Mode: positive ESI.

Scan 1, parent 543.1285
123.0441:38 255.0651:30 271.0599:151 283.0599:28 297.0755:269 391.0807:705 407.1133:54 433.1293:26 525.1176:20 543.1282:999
Main product ions: 391.0807 C22H15O7+, 297.0755 C17H13O5+, 271.0599 C15H11O5+. The ion is C30H23O10+. RT = 277 s

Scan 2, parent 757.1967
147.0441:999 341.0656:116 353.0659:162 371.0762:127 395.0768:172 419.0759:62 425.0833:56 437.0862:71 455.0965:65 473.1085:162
Fragment formulas: 395.0768 C21H15O8+, 353.0659 C19H13O7+, 147.0441 C9H7O2+. Ion C36H37O18+, likely [M+H]+ of C36H36O18; structure open. RT = 278 s.
Ranked candidates for C36H36O18 [M+H]+: O=C(C=Cc1ccc(O)cc1)OCC1OC(c2c(O)c(C3OC(CO)C(O)C(O)C3O)c(O)c3c(=O)cc(-c4ccc(O)c(O)c4)oc23)C(O)C(O)C1O (in silico), p=0.04; O=C(C=Cc1ccc(O)cc1)OCC1OC(c2c(O)c(C3OC(CO)C(O)C(O)C3O)c3oc(-c4ccc(O)c(O)c4)cc(=O)c3c2O)C(O)C(O)C1O (in silico), p=0.04; O=C(C=Cc1ccc(O)cc1)OC1C(CO)OC(c2c(O)c(C3OC(CO)C(O)C(O)C3O)c(O)c3c(=O)cc(-c4ccc(O)c(O)c4)oc23)C(O)C1O (in silico), p=0.04; something else, p=0.88

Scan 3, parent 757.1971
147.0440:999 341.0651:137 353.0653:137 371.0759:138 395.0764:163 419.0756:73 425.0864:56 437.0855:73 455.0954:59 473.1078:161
Fragments: 473.1078 C23H21O11+, 395.0764 C21H15O8+, 371.0759 C19H15O8+, 353.0653 C19H13O7+, 341.0651 C18H13O7+, 147.0440 C9H7O2+. Ion C36H37O18+, likely [M+H]+ of C36H36O18; structure open. RT = 279 s.
Ranked candidates for C36H36O18 [M+H]+: O=C(C=Cc1ccc(O)cc1)OCC1OC(c2c(O)c(C3OC(CO)C(O)C(O)C3O)c(O)c3c(=O)cc(-c4ccc(O)c(O)c4)oc23)C(O)C(O)C1O (in silico), p=0.04; O=C(C=Cc1ccc(O)cc1)OCC1OC(c2c(O)c(C3OC(CO)C(O)C(O)C3O)c3oc(-c4ccc(O)c(O)c4)cc(=O)c3c2O)C(O)C(O)C1O (in silico), p=0.04; O=C(C=Cc1ccc(O)cc1)OC1C(CO)OC(c2c(O)c(C3OC(CO)C(O)C(O)C3O)c(O)c3c(=O)cc(-c4ccc(O)c(O)c4)oc23)C(O)C1O (in silico), p=0.04; something else, p=0.88

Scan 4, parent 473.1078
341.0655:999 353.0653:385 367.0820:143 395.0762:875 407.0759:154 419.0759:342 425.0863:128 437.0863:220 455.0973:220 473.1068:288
Peaks explained: 395.0762 C21H15O8+, 353.0653 C19H13O7+, 341.0655 C18H13O7+. The ion is C23H21O11+. RT = 280 s

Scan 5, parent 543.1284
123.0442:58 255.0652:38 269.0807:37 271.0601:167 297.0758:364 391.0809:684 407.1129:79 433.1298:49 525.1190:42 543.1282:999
Peaks explained: 407.1129 C23H19O7+, 391.0809 C22H15O7+, 297.0758 C17H13O5+, 271.0601 C15H11O5+. The ion is C30H23O10+. RT = 281 s

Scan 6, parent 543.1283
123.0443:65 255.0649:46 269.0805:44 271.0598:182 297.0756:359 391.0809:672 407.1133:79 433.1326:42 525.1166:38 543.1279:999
Peaks explained: 407.1133 C23H19O7+, 391.0809 C22H15O7+, 297.0756 C17H13O5+, 271.0598 C15H11O5+, 255.0649 C15H11O4+, 123.0443 C7H7O2+. The ion is C30H23O10+. RT = 282 s

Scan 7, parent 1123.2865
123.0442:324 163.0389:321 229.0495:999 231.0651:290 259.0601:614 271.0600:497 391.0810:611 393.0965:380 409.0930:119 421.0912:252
Unknown. RT = 283 s

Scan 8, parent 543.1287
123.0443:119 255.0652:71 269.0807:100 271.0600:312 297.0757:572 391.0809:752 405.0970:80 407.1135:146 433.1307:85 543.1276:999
Assigned ions: 391.0809 C22H15O7+, 297.0757 C17H13O5+, 271.0600 C15H11O5+. The ion is C30H23O10+. RT = 284 s

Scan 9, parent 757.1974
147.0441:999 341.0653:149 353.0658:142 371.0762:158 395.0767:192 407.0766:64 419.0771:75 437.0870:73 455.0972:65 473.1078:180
Assigned ions: 473.1078 C23H21O11+, 395.0767 C21H15O8+, 371.0762 C19H15O8+, 353.0658 C19H13O7+, 341.0653 C18H13O7+, 147.0441 C9H7O2+. Ion C36H37O18+, likely [M+H]+ of C36H36O18; structure open. RT = 284 s.
Ranked candidates for C36H36O18 [M+H]+: O=C(C=Cc1ccc(O)cc1)OCC1OC(c2c(O)c(C3OC(CO)C(O)C(O)C3O)c(O)c3c(=O)cc(-c4ccc(O)c(O)c4)oc23)C(O)C(O)C1O (in silico), p=0.04; O=C(C=Cc1ccc(O)cc1)OCC1OC(c2c(O)c(C3OC(CO)C(O)C(O)C3O)c3oc(-c4ccc(O)c(O)c4)cc(=O)c3c2O)C(O)C(O)C1O (in silico), p=0.04; O=C(C=Cc1ccc(O)cc1)OC1C(CO)OC(c2c(O)c(C3OC(CO)C(O)C(O)C3O)c(O)c3c(=O)cc(-c4ccc(O)c(O)c4)oc23)C(O)C1O (in silico), p=0.04; something else, p=0.88

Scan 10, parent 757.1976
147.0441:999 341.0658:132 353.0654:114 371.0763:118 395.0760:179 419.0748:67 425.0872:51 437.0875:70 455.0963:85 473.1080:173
Assigned ions: 473.1080 C23H21O11+, 395.0760 C21H15O8+, 371.0763 C19H15O8+, 353.0654 C19H13O7+, 341.0658 C18H13O7+, 147.0441 C9H7O2+. Ion C36H37O18+, likely [M+H]+ of C36H36O18; structure open. RT = 285 s.
Ranked candidates for C36H36O18 [M+H]+: O=C(C=Cc1ccc(O)cc1)OCC1OC(c2c(O)c(C3OC(CO)C(O)C(O)C3O)c(O)c3c(=O)cc(-c4ccc(O)c(O)c4)oc23)C(O)C(O)C1O (in silico), p=0.04; O=C(C=Cc1ccc(O)cc1)OCC1OC(c2c(O)c(C3OC(CO)C(O)C(O)C3O)c3oc(-c4ccc(O)c(O)c4)cc(=O)c3c2O)C(O)C(O)C1O (in silico), p=0.04; O=C(C=Cc1ccc(O)cc1)OC1C(CO)OC(c2c(O)c(C3OC(CO)C(O)C(O)C3O)c(O)c3c(=O)cc(-c4ccc(O)c(O)c4)oc23)C(O)C1O (in silico), p=0.04; something else, p=0.88

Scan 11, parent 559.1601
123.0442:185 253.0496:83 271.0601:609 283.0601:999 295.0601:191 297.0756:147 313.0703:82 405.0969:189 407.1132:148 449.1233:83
Peaks explained: 405.0969 C23H17O7+, 295.0601 C17H11O5+, 283.0601 C16H11O5+, 271.0601 C15H11O5+. The ion is C31H27O10+. RT = 286 s

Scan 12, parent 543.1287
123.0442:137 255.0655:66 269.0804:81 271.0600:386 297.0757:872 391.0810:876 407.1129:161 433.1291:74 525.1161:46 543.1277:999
Fragments: 407.1129 C23H19O7+, 391.0810 C22H15O7+, 297.0757 C17H13O5+, 271.0600 C15H11O5+, 269.0804 C16H13O4+, 123.0442 C7H7O2+. The ion is C30H23O10+. RT = 286 s

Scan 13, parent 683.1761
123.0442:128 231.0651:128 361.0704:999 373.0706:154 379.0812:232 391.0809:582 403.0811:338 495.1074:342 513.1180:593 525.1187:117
Ion C37H31O13+, likely [M+H]+ of C37H30O13; structure open. Class: Flavonoids. RT = 286 s

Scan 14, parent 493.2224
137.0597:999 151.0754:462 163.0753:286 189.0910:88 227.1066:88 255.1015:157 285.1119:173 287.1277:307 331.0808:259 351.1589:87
Main product ions: 151.0754 C9H11O2+, 137.0597 C8H9O2+. Ion formula probably C29H33O7+. RT = 288 s

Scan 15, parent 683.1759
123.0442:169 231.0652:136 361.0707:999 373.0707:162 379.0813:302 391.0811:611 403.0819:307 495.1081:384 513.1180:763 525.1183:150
Fragments: 513.1180 C29H21O9+, 495.1081 C29H19O8+, 403.0819 C23H15O7+, 391.0811 C22H15O7+, 379.0813 C21H15O7+, 361.0707 C21H13O6+. Ion C37H31O13+, likely [M+H]+ of C37H30O13; structure open. Class: Flavonoids. RT = 289 s

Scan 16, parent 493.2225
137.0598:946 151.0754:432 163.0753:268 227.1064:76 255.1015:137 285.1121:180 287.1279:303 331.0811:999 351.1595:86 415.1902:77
Ion formula probably C29H33O7+. Another ion of the same compound would help confirm this. RT = 289 s

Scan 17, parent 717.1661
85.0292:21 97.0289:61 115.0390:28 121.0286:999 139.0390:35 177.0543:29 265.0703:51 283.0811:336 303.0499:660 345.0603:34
Fragments: 303.0499 C15H11O7+, 283.0811 C13H15O7+, 265.0703 C13H13O6+, 121.0286 C7H5O2+, 97.0289 C5H5O2+. The ion is C33H33O18+. Class: Flavonoids. RT = 293 s

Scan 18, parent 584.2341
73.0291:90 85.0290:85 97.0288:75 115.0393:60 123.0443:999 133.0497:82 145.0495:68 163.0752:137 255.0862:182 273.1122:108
Assigned ions: 255.0862 C12H15O6+, 123.0443 C7H7O2+. Ion C27H38NO13+, likely [M+NH4]+ of C27H34O13; structure open. RT = 293 s

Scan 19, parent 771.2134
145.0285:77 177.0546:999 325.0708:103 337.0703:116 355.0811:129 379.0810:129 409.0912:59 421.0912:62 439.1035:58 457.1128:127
Assigned ions: 379.0810 C21H15O7+, 355.0811 C19H15O7+, 177.0546 C10H9O3+. The ion is C37H39O18+. RT = 294 s

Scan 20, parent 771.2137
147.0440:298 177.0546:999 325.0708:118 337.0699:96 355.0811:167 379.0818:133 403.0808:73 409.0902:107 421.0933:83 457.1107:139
Assigned ions: 177.0546 C10H9O3+, 147.0440 C9H7O2+. The ion is C37H39O18+. RT = 295 s

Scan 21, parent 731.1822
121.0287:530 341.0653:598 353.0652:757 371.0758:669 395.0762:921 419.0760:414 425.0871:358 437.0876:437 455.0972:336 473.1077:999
Fragments: 473.1077 C23H21O11+, 395.0762 C21H15O8+, 371.0758 C19H15O8+, 353.0652 C19H13O7+, 341.0653 C18H13O7+, 121.0287 C7H5O2+. Ion C34H35O18+, likely [M+H]+ of C34H34O18; structure open. Class: Flavonoids. RT = 296 s

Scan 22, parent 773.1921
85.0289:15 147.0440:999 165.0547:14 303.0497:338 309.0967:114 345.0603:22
Main product ions: 303.0497 C15H11O7+, 147.0440 C9H7O2+. The ion is C36H37O19+. Class: Flavonoids. RT = 297 s

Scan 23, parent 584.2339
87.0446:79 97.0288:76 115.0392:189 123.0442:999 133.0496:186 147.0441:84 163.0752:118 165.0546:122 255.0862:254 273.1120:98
Assigned ions: 255.0862 C12H15O6+, 123.0442 C7H7O2+, 115.0392 C5H7O3+. Ion C27H38NO13+, likely [M+NH4]+ of C27H34O13; structure open. RT = 299 s

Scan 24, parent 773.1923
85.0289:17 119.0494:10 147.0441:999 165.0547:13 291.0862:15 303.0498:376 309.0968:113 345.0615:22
Fragment formulas: 309.0968 C15H17O7+, 303.0498 C15H11O7+, 147.0441 C9H7O2+. The ion is C36H37O19+. Class: Flavonoids. RT = 299 s

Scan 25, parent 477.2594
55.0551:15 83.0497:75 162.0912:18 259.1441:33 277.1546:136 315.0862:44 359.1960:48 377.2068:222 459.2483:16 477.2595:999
The ion is C25H37N2O7+. RT = 300 s

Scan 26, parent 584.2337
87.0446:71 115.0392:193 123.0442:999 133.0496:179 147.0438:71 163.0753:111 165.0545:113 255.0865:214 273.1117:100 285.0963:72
Assigned ions: 255.0865 C12H15O6+, 123.0442 C7H7O2+. Ion C27H38NO13+, likely [M+NH4]+ of C27H34O13; structure open. RT = 300 s

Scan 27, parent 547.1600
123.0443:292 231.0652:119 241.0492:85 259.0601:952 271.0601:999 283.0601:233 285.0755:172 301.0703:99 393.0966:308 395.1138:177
Main product ions: 395.1138 C22H19O7+, 393.0966 C22H17O7+, 283.0601 C16H11O5+, 271.0601 C15H11O5+, 259.0601 C14H11O5+, 123.0443 C7H7O2+. Ion C30H27O10+, likely [M+H]+ of C30H26O10; structure open. Class: Flavonoids. RT = 300 s

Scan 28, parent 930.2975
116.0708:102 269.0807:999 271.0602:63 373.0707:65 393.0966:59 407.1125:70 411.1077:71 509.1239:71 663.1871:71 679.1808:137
No confident match or formula. RT = 301 s

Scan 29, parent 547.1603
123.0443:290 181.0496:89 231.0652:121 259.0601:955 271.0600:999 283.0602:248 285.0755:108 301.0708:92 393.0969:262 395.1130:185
Peaks explained: 271.0600 C15H11O5+, 259.0601 C14H11O5+, 123.0443 C7H7O2+. Ion C30H27O10+, likely [M+H]+ of C30H26O10; structure open. Class: Flavonoids. RT = 301 s

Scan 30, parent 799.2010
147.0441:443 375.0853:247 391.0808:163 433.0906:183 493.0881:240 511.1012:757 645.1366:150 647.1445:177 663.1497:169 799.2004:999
No confident match or formula. RT = 302 s

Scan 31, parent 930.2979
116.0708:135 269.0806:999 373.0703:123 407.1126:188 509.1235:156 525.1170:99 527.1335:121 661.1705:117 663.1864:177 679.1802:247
Unassigned. RT = 302 s

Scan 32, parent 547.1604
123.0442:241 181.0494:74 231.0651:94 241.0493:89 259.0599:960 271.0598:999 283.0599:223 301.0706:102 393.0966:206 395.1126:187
Main product ions: 283.0599 C16H11O5+, 271.0598 C15H11O5+, 259.0599 C14H11O5+, 123.0442 C7H7O2+. Ion C30H27O10+, likely [M+H]+ of C30H26O10; structure open. Class: Flavonoids. RT = 303 s

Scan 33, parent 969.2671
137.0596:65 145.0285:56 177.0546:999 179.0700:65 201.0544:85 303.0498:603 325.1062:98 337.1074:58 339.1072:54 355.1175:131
No confident match or formula. RT = 303 s

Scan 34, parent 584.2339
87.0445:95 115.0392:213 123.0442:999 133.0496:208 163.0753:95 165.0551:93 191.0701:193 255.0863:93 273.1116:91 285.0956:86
Fragments: 191.0701 C11H11O3+, 163.0753 C10H11O2+, 133.0496 C5H9O4+, 123.0442 C7H7O2+, 115.0392 C5H7O3+, 87.0445 C4H7O2+. Ion C27H38NO13+, likely [M+NH4]+ of C27H34O13; structure open. RT = 303 s

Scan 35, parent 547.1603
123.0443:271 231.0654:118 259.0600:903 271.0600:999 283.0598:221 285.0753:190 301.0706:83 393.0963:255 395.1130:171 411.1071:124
Peaks explained: 271.0600 C15H11O5+, 259.0600 C14H11O5+. Ion C30H27O10+, likely [M+H]+ of C30H26O10; structure open. Class: Flavonoids. RT = 304 s

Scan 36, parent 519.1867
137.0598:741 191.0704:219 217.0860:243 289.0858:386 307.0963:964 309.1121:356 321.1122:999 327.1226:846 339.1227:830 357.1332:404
Fragments: 357.1332 C20H21O6+, 339.1227 C20H19O5+, 327.1226 C19H19O5+, 321.1122 C20H17O4+, 307.0963 C19H15O4+, 137.0598 C8H9O2+. The ion is C26H31O11+. RT = 306 s

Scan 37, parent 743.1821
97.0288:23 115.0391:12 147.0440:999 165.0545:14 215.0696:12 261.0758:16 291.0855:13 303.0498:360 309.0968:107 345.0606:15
Fragments: 303.0498 C15H11O7+, 147.0440 C9H7O2+. The ion is C35H35O18+. Class: Flavonoids. RT = 307 s

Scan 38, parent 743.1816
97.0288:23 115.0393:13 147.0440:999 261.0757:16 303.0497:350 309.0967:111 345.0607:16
Peaks explained: 309.0967 C15H17O7+, 303.0497 C15H11O7+, 147.0440 C9H7O2+. The ion is C35H35O18+. Class: Flavonoids. RT = 308 s

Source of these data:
Source: Dalbergia ecastaphyllum
Instrument: Orbitrap Fusion
Sample metadata: setting: botanical garden, adult live plants
Data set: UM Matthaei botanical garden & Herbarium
